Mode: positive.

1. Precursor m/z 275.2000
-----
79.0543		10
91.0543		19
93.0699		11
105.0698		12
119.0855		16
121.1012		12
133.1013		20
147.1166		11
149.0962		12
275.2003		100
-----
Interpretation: Ion formula C18H27O2+; adduct and structure open. Class: Fatty Acyls. Elutes at 257 s.
Peak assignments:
- 79.0543 C6H7+ (loss of C12H20O2)
- 91.0543 C7H7+ (loss of C11H20O2)
- 93.0699 C7H9+ (loss of C11H18O2)
- 105.0698 C8H9+ (loss of C10H18O2)
- 119.0855 C9H11+ (loss of C9H16O2)
- 121.1012 C9H13+ (loss of C9H14O2)
- 133.1013 C10H13+ (loss of C8H14O2)
- 147.1166 C11H15+ (loss of C7H12O2)
- 149.0962 C10H13O+ (loss of C8H14O)
- 275.2003 C18H27O2+ (precursor)

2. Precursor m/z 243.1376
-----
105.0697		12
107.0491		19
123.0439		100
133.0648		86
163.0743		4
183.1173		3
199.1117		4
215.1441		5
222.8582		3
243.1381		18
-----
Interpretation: Ion formula C16H19O2+; adduct and structure open. Elutes at 258 s.
Peak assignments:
- 105.0697 C8H9+ (loss of C8H10O2)
- 107.0491 C7H7O+ (loss of C9H12O)
- 123.0439 C7H7O2+ (loss of C9H12)
- 133.0648 C9H9O+ (loss of C7H10O)
- 199.1117 C14H15O+ (loss of C2H4O)
- 243.1381 C16H19O2+ (precursor)

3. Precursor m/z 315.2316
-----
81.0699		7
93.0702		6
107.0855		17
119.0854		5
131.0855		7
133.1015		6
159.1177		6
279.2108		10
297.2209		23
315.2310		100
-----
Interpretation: Ion formula C21H31O2+; adduct and structure open. Class: Steroids and steroid derivatives. Elutes at 258 s.
Candidates, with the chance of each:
- Alfaxalone, CC(=O)C1CCC2C3CCC4CC(O)CCC4(C)C3C(=O)CC12C as [M+H-H2O]+ 30%
- 3alpha-Hydroxytibolone, C#CC1(O)CCC2C3C(C)CC4=C(CCC(O)C4)C3CCC21C as [M+H]+ 15%
- 16-Dehydropregnenolone, CC(=O)C1=CCC2C3CC=C4CC(O)CCC4(C)C3CCC12C as [M+H]+ 10%
- 17-alpha-Pregn-5-en-20-yne-3-beta,17-beta-diol, C#CC1(O)CCC2C3CC=C4CC(O)CCC4(C)C3CCC21C as [M+H]+ 8%
- 3,5-Cyclo-5alpha,17alpha-pregn-20-yne-6beta,17-diol, C#CC1(O)CCC2C3CC(O)C45CC4CCC5(C)C3CCC21C as [M+H]+ 5%
- something else 32%
Peak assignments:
- 81.0699 C6H9+
- 93.0702 C7H9+
- 107.0855 C8H11+
- 119.0854 C9H11+ (loss of C12H20O2)
- 131.0855 C10H11+ (loss of C11H20O2)
- 133.1015 C10H13+ (loss of C11H18O2)
- 159.1177 C12H15+ (loss of C9H16O2)
- 279.2108 C21H27+ (loss of 2 H2O)
- 297.2209 C21H29O+ (loss of H2O)
- 315.2310 C21H31O2+ (precursor)

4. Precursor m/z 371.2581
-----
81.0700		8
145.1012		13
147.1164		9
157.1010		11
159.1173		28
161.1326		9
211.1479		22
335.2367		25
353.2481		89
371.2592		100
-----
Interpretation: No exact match. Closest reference: Hyodeoxycholic acid, CC(CCC(=O)O)C1CCC2C3CC(O)C4CC(O)CCC4(C)C3CCC12C ([M+H-H2O]+ 375.2894), shifted by -4.0313 (-H4). Ion formula C24H35O3+. The link is tentative. Elutes at 266 s.
Peak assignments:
- 81.0700 C6H9+
- 145.1012 C11H13+
- 147.1164 C11H15+
- 157.1010 C12H13+
- 159.1173 C12H15+
- 161.1326 C12H17+
- 211.1479 C16H19+ (loss of C8H16O3)
- 335.2367 C24H31O+ (loss of 2 H2O)
- 353.2481 C24H33O2+ (loss of H2O)
- 371.2592 C24H35O3+ (precursor)

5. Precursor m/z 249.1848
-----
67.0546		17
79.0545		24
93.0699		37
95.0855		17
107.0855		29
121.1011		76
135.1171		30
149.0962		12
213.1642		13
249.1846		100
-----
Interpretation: Ion formula C16H25O2+; adduct and structure open. Elutes at 267 s.
Peak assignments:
- 67.0546 C5H7+ (loss of C11H18O2)
- 79.0545 C6H7+ (loss of C10H18O2)
- 93.0699 C7H9+ (loss of C9H16O2)
- 95.0855 C7H11+ (loss of C9H14O2)
- 107.0855 C8H11+ (loss of C8H14O2)
- 121.1011 C9H13+ (loss of C7H12O2)
- 135.1171 C10H15+ (loss of C6H10O2)
- 149.0962 C10H13O+ (loss of C6H12O)
- 213.1642 C16H21+ (loss of 2 H2O)
- 249.1846 C16H25O2+ (precursor)

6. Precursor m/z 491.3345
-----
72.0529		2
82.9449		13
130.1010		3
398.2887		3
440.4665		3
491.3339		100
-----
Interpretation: Not annotated. Elutes at 269 s.

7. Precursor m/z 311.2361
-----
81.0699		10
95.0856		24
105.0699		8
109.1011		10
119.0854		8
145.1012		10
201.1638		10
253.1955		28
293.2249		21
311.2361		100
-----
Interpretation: Ion formula C22H31O+; adduct and structure open. Elutes at 270 s.
Candidates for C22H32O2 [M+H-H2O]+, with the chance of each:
- CC(C=O)C1CCC2C3=CC=C4CC(O)CCC4(C)C3CCC21C 29%
- CC#CC1(O)CCC2C3CCC4CC(=O)CCC4(C)C3CCC21C 3%
- something else 68%
Peak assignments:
- 81.0699 C6H9+
- 95.0856 C7H11+
- 105.0699 C8H9+
- 109.1011 C8H13+
- 119.0854 C9H11+ (loss of C13H20O)
- 145.1012 C11H13+ (loss of C11H18O)
- 201.1638 C15H21+ (loss of C7H10O)
- 253.1955 C19H25+ (loss of C3H6O)
- 311.2361 C22H31O+ (precursor)

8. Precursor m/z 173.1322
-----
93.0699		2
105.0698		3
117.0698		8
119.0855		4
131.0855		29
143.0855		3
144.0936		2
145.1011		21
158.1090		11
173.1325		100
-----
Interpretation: Ion formula C13H17+; adduct and structure open. Elutes at 271 s.
Peak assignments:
- 93.0699 C7H9+ (loss of C6H8)
- 105.0698 C8H9+ (loss of C5H8)
- 117.0698 C9H9+ (loss of C4H8)
- 119.0855 C9H11+ (loss of C4H6)
- 131.0855 C10H11+ (loss of C3H6)
- 143.0855 C11H11+ (loss of C2H6)
- 145.1011 C11H13+ (loss of C2H4)
- 158.1090 C12H14+•
- 173.1325 C13H17+ (precursor)

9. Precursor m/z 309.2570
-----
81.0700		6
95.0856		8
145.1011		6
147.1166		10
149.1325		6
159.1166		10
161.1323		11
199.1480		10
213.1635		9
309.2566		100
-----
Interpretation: Ion formula C23H33+; adduct and structure open. Another ion of the same compound would help confirm this. Elutes at 271 s.
Peak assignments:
- 81.0700 C6H9+
- 95.0856 C7H11+
- 145.1011 C11H13+ (loss of C12H20)
- 147.1166 C11H15+ (loss of C12H18)
- 149.1325 C11H17+ (loss of C12H16)
- 159.1166 C12H15+ (loss of C11H18)
- 161.1323 C12H17+ (loss of C11H16)
- 199.1480 C15H19+ (loss of C8H14)
- 213.1635 C16H21+ (loss of C7H12)
- 309.2566 C23H33+ (precursor)

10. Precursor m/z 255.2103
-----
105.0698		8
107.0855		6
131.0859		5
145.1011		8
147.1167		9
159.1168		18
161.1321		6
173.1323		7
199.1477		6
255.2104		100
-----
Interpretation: Ion formula C19H27+; adduct and structure open. Elutes at 271 s.
Candidates, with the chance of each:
- Androsterone, CC12CCC3C(CCC4CC(O)CCC43C)C1CCC2=O as [M+H-2H2O]+ 17%
- CC12CCCC1C1=CC=C3C=CCCC3(C)C1CC2 as [M+H]+ 16%
- something else 67%
Peak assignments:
- 105.0698 C8H9+ (loss of C11H18)
- 107.0855 C8H11+ (loss of C11H16)
- 131.0859 C10H11+ (loss of C9H16)
- 145.1011 C11H13+ (loss of C8H14)
- 147.1167 C11H15+ (loss of C8H12)
- 159.1168 C12H15+ (loss of C7H12)
- 161.1321 C12H17+ (loss of C7H10)
- 173.1323 C13H17+ (loss of C6H10)
- 199.1477 C15H19+ (loss of C4H8)
- 255.2104 C19H27+ (precursor)

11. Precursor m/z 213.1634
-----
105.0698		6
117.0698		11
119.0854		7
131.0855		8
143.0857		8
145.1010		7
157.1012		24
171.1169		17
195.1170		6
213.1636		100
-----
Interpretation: Ion formula C16H21+; adduct and structure open. Elutes at 271 s.
Peak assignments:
- 105.0698 C8H9+ (loss of C8H12)
- 117.0698 C9H9+ (loss of C7H12)
- 119.0854 C9H11+ (loss of C7H10)
- 131.0855 C10H11+ (loss of C6H10)
- 143.0857 C11H11+ (loss of C5H10)
- 145.1010 C11H13+ (loss of C5H8)
- 157.1012 C12H13+ (loss of C4H8)
- 171.1169 C13H15+ (loss of C3H6)
- 213.1636 C16H21+ (precursor)

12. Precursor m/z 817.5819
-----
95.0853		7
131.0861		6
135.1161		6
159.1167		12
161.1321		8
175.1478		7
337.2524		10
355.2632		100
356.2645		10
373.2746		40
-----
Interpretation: Ion formula C48H81O10+; adduct and structure open. Class: Steroids and steroid derivatives. Elutes at 272 s.
Candidates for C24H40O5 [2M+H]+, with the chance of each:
- cholic acid, CC(CCC(=O)O)C1CCC2C3C(O)CC4CC(O)CCC4(C)C3CC(O)C12C 30%
- something else 70%
Peak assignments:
- 95.0853 C7H11+
- 131.0861 C10H11+
- 135.1161 C10H15+
- 159.1167 C12H15+
- 161.1321 C12H17+
- 175.1478 C13H19+
- 337.2524 C24H33O+
- 355.2632 C24H35O2+
- 373.2746 C24H37O3+

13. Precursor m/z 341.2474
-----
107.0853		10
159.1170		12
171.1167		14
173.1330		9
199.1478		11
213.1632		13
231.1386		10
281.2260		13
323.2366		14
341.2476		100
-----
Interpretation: Ion formula C23H33O2+; adduct and structure open. Elutes at 274 s.
Peak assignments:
- 107.0853 C8H11+
- 159.1170 C12H15+ (loss of C11H18O2)
- 171.1167 C13H15+ (loss of C10H18O2)
- 173.1330 C13H17+ (loss of C10H16O2)
- 199.1478 C15H19+ (loss of C8H14O2)
- 213.1632 C16H21+ (loss of C7H12O2)
- 231.1386 C15H19O2+ (loss of C8H14)
- 281.2260 C21H29+ (loss of C2H4O2)
- 323.2366 C23H31O+ (loss of H2O)
- 341.2476 C23H33O2+ (precursor)

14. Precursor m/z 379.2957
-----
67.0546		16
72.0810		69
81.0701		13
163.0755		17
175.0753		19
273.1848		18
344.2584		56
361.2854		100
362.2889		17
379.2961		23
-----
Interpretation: Likely formula C22H38N2O3 ([M+H]+, ion C22H39N2O3+). Elutes at 276 s.
Peak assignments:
- 67.0546 C5H7+
- 72.0810 C4H10N+
- 81.0701 C6H9+
- 163.0755 C10H11O2+
- 175.0753 C11H11O2+
- 344.2584 C22H34NO2+ (loss of H2O + NH3)
- 361.2854 C22H37N2O2+ (loss of H2O)
- 379.2961 C22H39N2O3+ (precursor)

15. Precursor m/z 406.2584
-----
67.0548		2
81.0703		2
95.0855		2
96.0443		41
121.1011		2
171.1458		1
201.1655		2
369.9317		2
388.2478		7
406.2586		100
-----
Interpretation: Ion formula C23H36NO5+; adduct and structure open. Elutes at 283 s.
Peak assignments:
- 67.0548 C5H7+
- 95.0855 C7H11+
- 96.0443 C5H6NO+
- 388.2478 C23H34NO4+ (loss of H2O)
- 406.2586 C23H36NO5+ (precursor)

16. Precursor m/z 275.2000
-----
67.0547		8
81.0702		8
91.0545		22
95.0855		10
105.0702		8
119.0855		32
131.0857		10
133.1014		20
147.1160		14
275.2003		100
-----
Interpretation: Ion formula C18H27O2+; adduct and structure open. Elutes at 285 s.
Peak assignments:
- 67.0547 C5H7+
- 81.0702 C6H9+ (loss of C12H18O2)
- 91.0545 C7H7+ (loss of C11H20O2)
- 95.0855 C7H11+ (loss of C11H16O2)
- 105.0702 C8H9+ (loss of C10H18O2)
- 119.0855 C9H11+ (loss of C9H16O2)
- 131.0857 C10H11+ (loss of C8H16O2)
- 133.1014 C10H13+ (loss of C8H14O2)
- 147.1160 C11H15+ (loss of C7H12O2)
- 275.2003 C18H27O2+ (precursor)

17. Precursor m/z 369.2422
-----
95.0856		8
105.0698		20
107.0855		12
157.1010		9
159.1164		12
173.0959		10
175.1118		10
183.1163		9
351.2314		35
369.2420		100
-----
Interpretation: Ion formula C24H33O3+; adduct and structure open. Class: Steroids and steroid derivatives. Elutes at 289 s.
Peak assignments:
- 95.0856 C7H11+
- 105.0698 C8H9+
- 107.0855 C8H11+
- 157.1010 C12H13+
- 159.1164 C12H15+
- 173.0959 C12H13O+ (loss of C12H20O2)
- 175.1118 C12H15O+ (loss of C12H18O2)
- 183.1163 C14H15+ (loss of C10H18O3)
- 351.2314 C24H31O2+ (loss of H2O)
- 369.2420 C24H33O3+ (precursor)

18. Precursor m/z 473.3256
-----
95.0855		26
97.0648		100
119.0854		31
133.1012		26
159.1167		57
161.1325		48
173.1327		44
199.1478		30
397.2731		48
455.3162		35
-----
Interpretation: Level 3: related to the [M+H-H2O]+ ion of Asiatic Acid, CC1CCC2(C(=O)O)CCC3(C)C(=CCC4C5(C)CC(O)C(O)C(C)(CO)C5CCC43C)C2C1C, with +O -CH2 (+1.9793 Da). Ion formula C29H45O5+. The formula is firmer than the structure. Elutes at 289 s.
Peak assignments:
- 95.0855 C7H11+
- 97.0648 C6H9O+
- 119.0854 C9H11+
- 133.1012 C10H13+
- 159.1167 C12H15+
- 161.1325 C12H17+
- 173.1327 C13H17+
- 199.1478 C15H19+
- 455.3162 C29H43O4+ (loss of H2O)

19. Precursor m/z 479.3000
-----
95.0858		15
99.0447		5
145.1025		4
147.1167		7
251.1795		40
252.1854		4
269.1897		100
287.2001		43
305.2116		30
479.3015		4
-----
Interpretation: Likely formula C27H42O7 ([M+H]+, ion C27H43O7+). Class: Steroids and steroid derivatives. Elutes at 290 s.
Peak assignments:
- 95.0858 C7H11+
- 99.0447 C5H7O2+
- 147.1167 C11H15+
- 251.1795 C19H23+
- 269.1897 C19H25O+
- 287.2001 C19H27O2+ (loss of C8H16O5)
- 305.2116 C19H29O3+ (loss of C8H14O4)
- 479.3015 C27H43O7+ (precursor)

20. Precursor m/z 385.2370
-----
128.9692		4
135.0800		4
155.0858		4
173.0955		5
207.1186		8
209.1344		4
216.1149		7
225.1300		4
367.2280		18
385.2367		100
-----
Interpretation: Ion formula C24H33O4+; adduct and structure open. Elutes at 292 s.
Candidates, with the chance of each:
- CC1=CC2C(O)C(C)C(O)C2C2C1CC1C2C2C(=O)OC3CCC1(C)OC2C3C as [M+H-H2O]+ 9%
- CC12CCC(=O)CC1CCC1C2CCC2(C)C(c3ccc(=O)oc3)CCC12O as [M+H]+ 4%
- something else 87%
Peak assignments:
- 135.0800 C9H11O+
- 155.0858 C12H11+
- 173.0955 C12H13O+
- 216.1149 C14H16O2+•
- 367.2280 C24H31O3+ (loss of H2O)
- 385.2367 C24H33O4+ (precursor)

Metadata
Species: Rattus
Instrument: Q Exactive
Preparation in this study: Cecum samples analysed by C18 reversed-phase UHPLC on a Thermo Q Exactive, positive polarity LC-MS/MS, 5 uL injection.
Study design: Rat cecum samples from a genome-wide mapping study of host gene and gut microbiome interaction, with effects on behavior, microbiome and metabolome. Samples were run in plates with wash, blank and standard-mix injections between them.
Sample metadata: method: C18 reversed-phase UHPLC, Q Exactive, positive mode; material: cecum
Title: SEED - Rat Cecum
MassIVE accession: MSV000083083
